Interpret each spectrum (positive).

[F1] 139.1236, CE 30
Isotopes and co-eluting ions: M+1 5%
strong (>30%): 139.1236 [C8H15N2+ precursor]
medium (5-30%): 110.0841
weak (<5%): 83.0604 [C4H7N2+ loss of C4H8] 98.0965 [C6H12N+ loss of C2H3N] 98.9799 111.0918 [C6H11N2+ loss of C2H4]
Best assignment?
The ion is C8H15N2+. (p = 0.99). It comes off at 4.1 min.

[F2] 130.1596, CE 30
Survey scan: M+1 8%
strong (>30%): 88.1124 [C5H14N+ loss of C3H6] 130.1596 [C8H20N+ precursor]
weak (<5%): 74.0965 [C4H12N+ loss of C4H8] 86.0966
Annotation?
The ion is C8H20N+. Likely class: Organonitrogen compounds. (p = 1.00). It comes off at 4.1 min.

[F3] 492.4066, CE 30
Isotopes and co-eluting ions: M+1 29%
strong (>30%): 102.1281
medium (5-30%): 85.1015 [C6H13+]
weak (<5%): 77.0327 84.0104 149.0241 288.9228 469.1248
Which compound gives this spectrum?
Best ion formula, uncertain: C30H54NO4+. (p = 0.81). It comes off at 4.2 min.

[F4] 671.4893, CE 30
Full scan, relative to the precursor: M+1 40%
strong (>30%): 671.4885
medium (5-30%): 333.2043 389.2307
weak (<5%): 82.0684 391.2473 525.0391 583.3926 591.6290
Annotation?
Not annotated. It comes off at 4.2 min.

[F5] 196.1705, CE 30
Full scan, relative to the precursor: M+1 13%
strong (>30%): 196.1703 [C12H22NO+ precursor]
weak (<5%): 81.0700 [C6H9+ loss of C6H13NO] 84.0448 [C4H6NO+ loss of C8H16] 95.0855 [C7H11+ loss of C5H11NO]
What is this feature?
The ion is C12H22NO+. (p = 1.00). It comes off at 4.2 min.

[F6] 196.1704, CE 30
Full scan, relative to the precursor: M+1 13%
strong (>30%): 196.1703 [C12H22NO+ precursor]
weak (<5%): 81.0702 [C6H9+ loss of C6H13NO] 84.0444 [C4H6NO+ loss of C8H16] 95.0858 [C7H11+ loss of C5H11NO]
What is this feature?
The ion is C12H22NO+. (p = 1.00). It comes off at 4.1 min.

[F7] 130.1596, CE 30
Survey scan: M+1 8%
strong (>30%): 88.1124 [C5H14N+ loss of C3H6] 130.1596 [C8H20N+ precursor]
medium (5-30%): 74.0967 [C4H12N+ loss of C4H8]
weak (<5%): 86.0968
Identity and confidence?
The ion is C8H20N+. Likely class: Organonitrogen compounds. (p = 1.00). It comes off at 4.0 min.

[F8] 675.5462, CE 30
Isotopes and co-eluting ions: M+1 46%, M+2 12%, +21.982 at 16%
strong (>30%): 184.0741 [C5H15NO4P+]
medium (5-30%): 86.0969 [C5H12N+]
weak (<5%): 125.0004
What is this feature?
Likely formula C37H75N2O6P ([M+H]+, ion C37H76N2O6P+). (p = 0.96). It comes off at 4.3 min.

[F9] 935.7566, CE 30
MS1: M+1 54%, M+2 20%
strong (>30%): 479.3725 [C27H52NaO5+]
What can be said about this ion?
Best ion formula, uncertain: C54H104NaO10+. It comes off at 4.3 min.

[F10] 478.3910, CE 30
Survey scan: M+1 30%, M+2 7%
strong (>30%): 88.1124 [C5H14N+]
weak (<5%): 71.0857 [C5H11+] 149.0235 196.9308 216.9260
Identity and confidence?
Best ion formula, uncertain: C29H52NO4+. (p = 0.74). It comes off at 4.1 min.

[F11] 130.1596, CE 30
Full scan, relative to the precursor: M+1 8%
strong (>30%): 88.1124 [C5H14N+ loss of C3H6] 130.1596 [C8H20N+ precursor]
weak (<5%): 74.0968 [C4H12N+ loss of C4H8] 86.0968
What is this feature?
The ion is C8H20N+. Likely class: Organonitrogen compounds. (p = 1.00). It comes off at 4.1 min.

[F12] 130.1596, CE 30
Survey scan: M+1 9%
strong (>30%): 88.1124 [C5H14N+ loss of C3H6] 130.1595 [C8H20N+ precursor]
weak (<5%): 74.0965 [C4H12N+ loss of C4H8] 86.0969
Identity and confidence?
The ion is C8H20N+. Likely class: Organonitrogen compounds. (p = 1.00). It comes off at 4.3 min.

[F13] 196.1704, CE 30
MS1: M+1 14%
strong (>30%): 196.1704 [C12H22NO+ precursor]
weak (<5%): 81.0701 [C6H9+ loss of C6H13NO] 84.0448 [C4H6NO+ loss of C8H16] 95.0861 [C7H11+ loss of C5H11NO]
What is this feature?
The ion is C12H22NO+. (p = 1.00). It comes off at 4.2 min.

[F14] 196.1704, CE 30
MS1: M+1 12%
strong (>30%): 196.1703 [C12H22NO+ precursor]
weak (<5%): 81.0703 [C6H9+ loss of C6H13NO] 84.0448 [C4H6NO+ loss of C8H16] 95.0857 [C7H11+ loss of C5H11NO]
What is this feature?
The ion is C12H22NO+. (p = 1.00). It comes off at 4.0 min.

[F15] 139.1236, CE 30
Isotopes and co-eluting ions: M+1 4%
strong (>30%): 139.1234 [C8H15N2+ precursor]
weak (<5%): 98.0967 [C6H12N+ loss of C2H3N] 110.0841 111.0917 [C6H11N2+ loss of C2H4] 134.1210
Which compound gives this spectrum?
The ion is C8H15N2+. (p = 0.99). It comes off at 4.2 min.

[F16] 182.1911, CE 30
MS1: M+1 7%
strong (>30%): 182.1911 [C12H24N+ precursor]
medium (5-30%): 83.0858 [C6H11+ loss of C6H13N] 100.1126 [C6H14N+ loss of C6H10]
weak (<5%): 87.9230 139.1234 174.0628
Identity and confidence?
The ion is C12H24N+. (p = 1.00). It comes off at 4.2 min.

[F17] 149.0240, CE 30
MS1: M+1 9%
strong (>30%): 149.0240 [C8H5O3+ precursor]
medium (5-30%): 121.0289 [C7H5O2+ loss of CO]
weak (<5%): 90.0432 93.0339 [C6H5O+ loss of C2O2] 105.0336 [C7H5O+ loss of CO2] 121.0389
Which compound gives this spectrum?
The ion is C8H5O3+. May be an in-source fragment. (p = 1.00). It comes off at 4.2 min.

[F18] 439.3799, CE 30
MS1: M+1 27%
strong (>30%): 71.0858 [C5H11+] 95.0859 [C7H11+] 109.1016 [C8H13+] 183.1752 [C12H23O+] 439.3801 [C27H51O4+ precursor]
medium (5-30%): 81.0702 [C6H9+] 83.0858 [C6H11+] 85.1014 [C6H13+] 97.1013 [C7H13+] 123.1170 [C9H15+]
What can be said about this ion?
The ion is C27H51O4+. Likely class: Glycerolipids. (p = 0.99). It comes off at 4.3 min.

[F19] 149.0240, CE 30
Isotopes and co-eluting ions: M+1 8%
strong (>30%): 149.0239 [C8H5O3+ precursor]
medium (5-30%): 121.0291 [C7H5O2+ loss of CO]
weak (<5%): 93.0339 [C6H5O+ loss of C2O2]
Identity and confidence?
The ion is C8H5O3+. May be an in-source fragment. (p = 1.00). It comes off at 4.1 min.

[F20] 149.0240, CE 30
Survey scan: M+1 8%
strong (>30%): 149.0239 [C8H5O3+ precursor]
medium (5-30%): 121.0288 [C7H5O2+ loss of CO]
weak (<5%): 93.0337 [C6H5O+ loss of C2O2] 105.0338 [C7H5O+ loss of CO2] 121.0397
Identity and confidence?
The ion is C8H5O3+. May be an in-source fragment. (p = 1.00). It comes off at 4.2 min.

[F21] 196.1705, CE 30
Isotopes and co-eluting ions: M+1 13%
strong (>30%): 196.1704 [C12H22NO+ precursor]
weak (<5%): 81.0702 [C6H9+ loss of C6H13NO] 84.0447 [C4H6NO+ loss of C8H16] 95.0857 [C7H11+ loss of C5H11NO]
What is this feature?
The ion is C12H22NO+. (p = 1.00). It comes off at 4.3 min.

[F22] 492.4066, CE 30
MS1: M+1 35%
strong (>30%): 102.1281 [C6H16N+]
medium (5-30%): 85.1013 [C6H13+]
weak (<5%): 74.0964 220.9341 288.9217 300.6815
Annotation?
Best ion formula, uncertain: C30H54NO4+. (p = 0.66). It comes off at 4.0 min.

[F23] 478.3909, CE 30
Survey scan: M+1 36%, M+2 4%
strong (>30%): 88.1124 [C5H14N+]
weak (<5%): 71.0859 216.9229
Which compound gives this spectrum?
The ion is C29H52NO4+. Likely class: Steroids and steroid derivatives. (p = 0.93). It comes off at 4.3 min.

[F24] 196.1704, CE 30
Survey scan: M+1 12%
strong (>30%): 196.1703 [C12H22NO+ precursor]
weak (<5%): 81.0700 [C6H9+ loss of C6H13NO] 84.0447 [C4H6NO+ loss of C8H16] 95.0857 [C7H11+ loss of C5H11NO]
Which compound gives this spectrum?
The ion is C12H22NO+. (p = 1.00). It comes off at 4.3 min.

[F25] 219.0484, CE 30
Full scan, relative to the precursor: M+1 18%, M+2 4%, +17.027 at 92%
strong (>30%): 82.9452 95.0495 [C6H7O+ loss of C6H4OS] 141.0011 [C6H5O2S+ from *S(=O)(=O)c1ccccc1] 219.0483 [C12H11O2S+ precursor]
medium (5-30%): 90.9770 105.0451
weak (<5%): 77.0389 [C6H5+ phenyl] 81.9556 101.0968 148.1855
Which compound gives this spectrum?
[M+H]+ of C12H10O2S: Diphenylsulfone, O=S(=O)(c1ccccc1)c1ccccc1. Likely class: Benzene and substituted derivatives. (p = 0.91). It comes off at 4.1 min.
Candidates for C12H10O2S [M+H]+, with the chance of each: Diphenylsulfone, O=S(=O)(c1ccccc1)c1ccccc1 (0.91); none of these (0.09)

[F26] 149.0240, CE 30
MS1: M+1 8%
strong (>30%): 149.0240 [C8H5O3+ precursor]
medium (5-30%): 121.0291 [C7H5O2+ loss of CO]
weak (<5%): 80.0449 86.0853 93.0339 [C6H5O+ loss of C2O2] 111.0439 121.0397
Which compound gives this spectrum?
The ion is C8H5O3+. May be an in-source fragment. (p = 1.00). It comes off at 4.3 min.

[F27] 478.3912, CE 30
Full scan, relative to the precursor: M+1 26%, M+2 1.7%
strong (>30%): 88.1124 [C5H14N+]
weak (<5%): 71.0859 196.9257 196.9479
What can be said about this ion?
The ion is C29H52NO4+. Likely class: Steroids and steroid derivatives. (p = 0.93). It comes off at 4.2 min.

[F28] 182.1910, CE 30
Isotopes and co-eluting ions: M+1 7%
strong (>30%): 182.1911 [C12H24N+ precursor]
medium (5-30%): 83.0857 [C6H11+ loss of C6H13N] 100.1123 [C6H14N+ loss of C6H10]
weak (<5%): 139.1238
Annotation?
The ion is C12H24N+. (p = 1.00). It comes off at 4.3 min.

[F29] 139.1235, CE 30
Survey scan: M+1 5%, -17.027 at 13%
strong (>30%): 139.1235 [C8H15N2+ precursor]
medium (5-30%): 110.0842
weak (<5%): 83.0605 [C4H7N2+ loss of C4H8] 96.0683 97.0764 [C5H9N2+ loss of C3H6] 98.0962 [C6H12N+ loss of C2H3N] 111.0917 [C6H11N2+ loss of C2H4]
Annotation?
The ion is C8H15N2+. (p = 0.99). It comes off at 4.3 min.

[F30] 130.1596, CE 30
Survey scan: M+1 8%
strong (>30%): 88.1124 [C5H14N+ loss of C3H6] 130.1596 [C8H20N+ precursor]
weak (<5%): 74.0967 [C4H12N+ loss of C4H8] 86.0968
Which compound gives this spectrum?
The ion is C8H20N+. Likely class: Organonitrogen compounds. (p = 1.00). It comes off at 4.2 min.

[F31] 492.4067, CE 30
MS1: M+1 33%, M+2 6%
strong (>30%): 102.1281
medium (5-30%): 85.1016 [C6H13+]
weak (<5%): 149.0239 160.0561 177.0697 214.1675 288.9229 404.9348
Best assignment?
Best ion formula, uncertain: C30H54NO4+. (p = 0.81). It comes off at 4.2 min.

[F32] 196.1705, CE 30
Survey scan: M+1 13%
strong (>30%): 196.1704 [C12H22NO+ precursor]
weak (<5%): 81.0702 [C6H9+ loss of C6H13NO] 84.0447 [C4H6NO+ loss of C8H16] 95.0859 [C7H11+ loss of C5H11NO]
Identity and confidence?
The ion is C12H22NO+. (p = 1.00). It comes off at 4.1 min.

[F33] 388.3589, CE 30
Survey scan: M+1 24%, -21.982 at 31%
strong (>30%): 388.3590 [C26H46NO+ precursor]
medium (5-30%): 122.0970 [C8H12N+]
weak (<5%): 97.0859 97.0915 107.0731 123.9011 285.8694 298.8388
Which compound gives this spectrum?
Likely formula C26H45NO ([M+H]+, ion C26H46NO+). (p = 0.95). It comes off at 4.1 min.

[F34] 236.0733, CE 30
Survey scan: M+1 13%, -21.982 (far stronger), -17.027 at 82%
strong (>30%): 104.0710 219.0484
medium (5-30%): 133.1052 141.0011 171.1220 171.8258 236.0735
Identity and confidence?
Unknown. It comes off at 4.2 min.

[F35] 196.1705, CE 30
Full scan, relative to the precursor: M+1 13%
strong (>30%): 196.1704 [C12H22NO+ precursor]
weak (<5%): 81.0701 [C6H9+ loss of C6H13NO] 84.0445 [C4H6NO+ loss of C8H16] 95.0860 [C7H11+ loss of C5H11NO]
Identity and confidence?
The ion is C12H22NO+. (p = 1.00). It comes off at 4.1 min.

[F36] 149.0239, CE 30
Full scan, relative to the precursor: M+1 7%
strong (>30%): 149.0239 [C8H5O3+ precursor]
medium (5-30%): 121.0292 [C7H5O2+ loss of CO]
weak (<5%): 93.0338 [C6H5O+ loss of C2O2] 105.0338 [C7H5O+ loss of CO2] 111.0444 121.0397
Which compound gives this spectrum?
The ion is C8H5O3+. May be an in-source fragment. (p = 1.00). It comes off at 4.0 min.

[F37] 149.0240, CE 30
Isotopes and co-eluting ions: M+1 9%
strong (>30%): 149.0240 [C8H5O3+ precursor]
medium (5-30%): 121.0291 [C7H5O2+ loss of CO]
weak (<5%): 82.9634 111.0439 121.0398
Identity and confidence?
The ion is C8H5O3+. May be an in-source fragment. (p = 1.00). It comes off at 4.1 min.

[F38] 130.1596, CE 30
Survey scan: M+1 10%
strong (>30%): 88.1124 [C5H14N+ loss of C3H6] 130.1596 [C8H20N+ precursor]
weak (<5%): 74.0967 [C4H12N+ loss of C4H8] 86.0967
What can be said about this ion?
The ion is C8H20N+. Likely class: Organonitrogen compounds. (p = 1.00). It comes off at 4.2 min.

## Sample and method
Species: Homo sapiens
Mass spectrometer: Thermo Q Exactive Plus Orbitrap
Study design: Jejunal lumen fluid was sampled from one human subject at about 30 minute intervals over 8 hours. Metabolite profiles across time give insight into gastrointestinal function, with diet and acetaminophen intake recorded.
Method: CSH, positive mode
Material: jejunum lumen supernatant
Time: time point 8
Run details: factor: Time point 8
Dataset: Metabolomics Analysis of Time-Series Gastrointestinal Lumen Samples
